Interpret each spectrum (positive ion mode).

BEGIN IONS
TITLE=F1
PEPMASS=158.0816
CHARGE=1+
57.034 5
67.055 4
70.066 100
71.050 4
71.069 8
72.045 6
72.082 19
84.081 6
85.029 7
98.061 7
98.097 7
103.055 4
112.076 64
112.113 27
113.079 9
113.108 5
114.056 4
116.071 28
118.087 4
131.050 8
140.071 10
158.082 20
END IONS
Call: Ion formula C7H12NO3+; adduct and structure open. Confidence 1.00. Observed at 2.3 min.
Annotated peaks: 57.034: C3H5O+ | 70.066: C4H8N+ | 71.050: C4H7O+ | 72.045: C3H6NO+ | 72.082: C4H10N+ | 84.081: C5H10N+ | 85.029: C4H5O2+ | 98.061: C5H8NO+ | 112.076: C6H10NO+ | 114.056: C5H8NO2+ | 116.071: C5H10NO2+ | 140.071: C7H10NO2+ | 158.082: C7H12NO3+ (precursor)

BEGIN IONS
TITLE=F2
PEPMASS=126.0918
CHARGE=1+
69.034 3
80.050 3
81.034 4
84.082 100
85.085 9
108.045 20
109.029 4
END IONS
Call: Ion formula C7H12NO+; adduct and structure open. Confidence 1.00. Observed at 2.3 min.
Annotated peaks: 81.034: C5H5O+ | 84.082: C5H10N+

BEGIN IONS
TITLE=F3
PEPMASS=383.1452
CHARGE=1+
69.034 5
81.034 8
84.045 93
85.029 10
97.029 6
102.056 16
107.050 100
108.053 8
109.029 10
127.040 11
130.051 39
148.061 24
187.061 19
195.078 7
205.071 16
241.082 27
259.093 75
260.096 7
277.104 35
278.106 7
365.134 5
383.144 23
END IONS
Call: C17H23N2O8+; most likely C17H22N2O8 as [M+H]+. No structure assigned. Confidence 0.94. Observed at 2.4 min.
Annotated peaks: 69.034: C4H5O+ | 81.034: C5H5O+ | 84.045: C4H6NO+ | 85.029: C4H5O2+ | 97.029: C5H5O2+ | 102.056: C4H8NO2+ | 107.050: C7H7O+ | 109.029: C6H5O2+ | 127.040: C6H7O3+ | 130.051: C5H8NO3+ | 148.061: C5H10NO4+ | 187.061: C8H11O5+ | 195.078: C9H11N2O3+ | 205.071: C8H13O6+ | 241.082: C10H13N2O5+ | 259.093: C10H15N2O6+ | 277.104: C10H17N2O7+ | 383.144: C17H23N2O8+ (precursor)

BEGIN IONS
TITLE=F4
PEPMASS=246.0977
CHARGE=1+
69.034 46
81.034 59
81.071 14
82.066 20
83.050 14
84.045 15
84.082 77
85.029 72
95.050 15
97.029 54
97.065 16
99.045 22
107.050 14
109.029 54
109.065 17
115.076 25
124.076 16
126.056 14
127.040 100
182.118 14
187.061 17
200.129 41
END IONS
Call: C10H16NO6+; most likely C10H15NO6 as [M+H]+. No structure assigned. Confidence 0.72. Observed at 2.3 min.
Annotated peaks: 69.034: C4H5O+ | 81.034: C5H5O+ | 81.071: C6H9+ | 82.066: C5H8N+ | 83.050: C5H7O+ | 84.045: C4H6NO+ | 84.082: C5H10N+ | 85.029: C4H5O2+ | 95.050: C6H7O+ | 97.029: C5H5O2+ | 97.065: C6H9O+ | 99.045: C5H7O2+ | 107.050: C7H7O+ | 109.029: C6H5O2+ | 109.065: C7H9O+ | 115.076: C6H11O2+ | 124.076: C7H10NO+ | 126.056: C6H8NO2+ | 127.040: C6H7O3+ | 187.061: C8H11O5+
Candidates for C10H15NO6 [M+H]+, with the chance of each: Alliarinoside, N#CC=CCOC1OC(CO)C(O)C(O)C1O 0.19 | C=C(C#N)COC1OC(CO)C(O)C(O)C1O 0.03 | other 0.78

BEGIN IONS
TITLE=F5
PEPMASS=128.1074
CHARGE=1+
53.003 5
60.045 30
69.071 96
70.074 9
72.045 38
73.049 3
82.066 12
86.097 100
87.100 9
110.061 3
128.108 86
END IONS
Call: Ion formula C7H14NO+; adduct and structure open. Confidence 1.00. Observed at 2.3 min.
Annotated peaks: 53.003: C3HO+ | 60.045: C2H6NO+ | 69.071: C5H9+ | 72.045: C3H6NO+ | 82.066: C5H8N+ | 86.097: C5H12N+ | 128.108: C7H14NO+ (precursor)

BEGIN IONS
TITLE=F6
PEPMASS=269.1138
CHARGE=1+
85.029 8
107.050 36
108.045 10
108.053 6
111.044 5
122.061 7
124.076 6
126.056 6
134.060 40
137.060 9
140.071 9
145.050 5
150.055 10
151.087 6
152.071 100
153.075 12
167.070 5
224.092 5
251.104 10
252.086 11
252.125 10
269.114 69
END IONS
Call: C12H17N2O5+; most likely C12H16N2O5 as [M+H]+. No structure assigned. Confidence 0.93. Observed at 2.3 min.
Annotated peaks: 85.029: C4H5O2+ | 107.050: C7H7O+ | 108.045: C6H6NO+ | 111.044: C6H7O2+ | 122.061: C7H8NO+ | 124.076: C7H10NO+ | 126.056: C6H8NO2+ | 134.060: C8H8NO+ | 137.060: C8H9O2+ | 140.071: C7H10NO2+ | 145.050: C6H9O4+ | 150.055: C8H8NO2+ | 151.087: C8H11N2O+ | 152.071: C8H10NO2+ | 167.070: C9H11O3+ | 224.092: C11H14NO4+ | 251.104: C12H15N2O4+ | 269.114: C12H17N2O5+ (precursor)
Candidates for C12H16N2O5 [M+H]+, with the chance of each: Cc1ncc(CO)c(CNC(=O)CCC(=O)O)c1O (in silico) 0.12 | other 0.88

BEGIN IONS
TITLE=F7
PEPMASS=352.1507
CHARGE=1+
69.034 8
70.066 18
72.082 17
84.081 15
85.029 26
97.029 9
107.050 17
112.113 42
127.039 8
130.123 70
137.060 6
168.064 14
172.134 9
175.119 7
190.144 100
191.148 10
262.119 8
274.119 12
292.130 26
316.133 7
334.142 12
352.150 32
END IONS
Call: Ion C16H22N3O6+; neutral C16H21N3O6, RDBE 8; structure open. Observed at 2.4 min.
Annotated peaks: 69.034: C4H5O+ | 70.066: C4H8N+ | 72.082: C4H10N+ | 84.081: C5H10N+ | 85.029: C4H5O2+ | 97.029: C5H5O2+ | 107.050: C7H7O+ | 112.113: C7H14N+ | 127.039: C6H7O3+ | 130.123: C7H16NO+ | 137.060: C8H9O2+ | 172.134: C9H18NO2+ | 262.119: C13H16N3O3+ | 292.130: C14H18N3O4+ | 334.142: C16H20N3O5+ | 352.150: C16H22N3O6+ (precursor)

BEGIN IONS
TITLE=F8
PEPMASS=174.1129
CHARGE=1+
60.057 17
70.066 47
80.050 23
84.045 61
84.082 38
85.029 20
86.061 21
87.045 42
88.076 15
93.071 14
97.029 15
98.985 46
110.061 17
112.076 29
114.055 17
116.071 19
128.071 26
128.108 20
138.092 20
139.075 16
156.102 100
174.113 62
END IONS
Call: C8H16NO3+; most likely C8H15NO3 as [M+H]+. No structure assigned. Confidence 0.85. Observed at 2.3 min.
Annotated peaks: 70.066: C4H8N+ | 80.050: C5H6N+ | 84.045: C4H6NO+ | 84.082: C5H10N+ | 85.029: C4H5O2+ | 86.061: C4H8NO+ | 87.045: C4H7O2+ | 88.076: C4H10NO+ | 93.071: C7H9+ | 97.029: C5H5O2+ | 110.061: C6H8NO+ | 112.076: C6H10NO+ | 114.055: C5H8NO2+ | 116.071: C5H10NO2+ | 128.071: C6H10NO2+ | 128.108: C7H14NO+ | 138.092: C8H12NO+ | 139.075: C8H11O2+ | 156.102: C8H14NO2+ | 174.113: C8H16NO3+ (precursor)
Candidates for C8H15NO3 [M+H]+, with the chance of each: swainsonine, OC1CN2CCCC(O)C2C1O 0.16 | other 0.84

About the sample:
Sample origin: Cyrtopodium glutiniferum
Acquired on: Q Exactive Plus
Preparation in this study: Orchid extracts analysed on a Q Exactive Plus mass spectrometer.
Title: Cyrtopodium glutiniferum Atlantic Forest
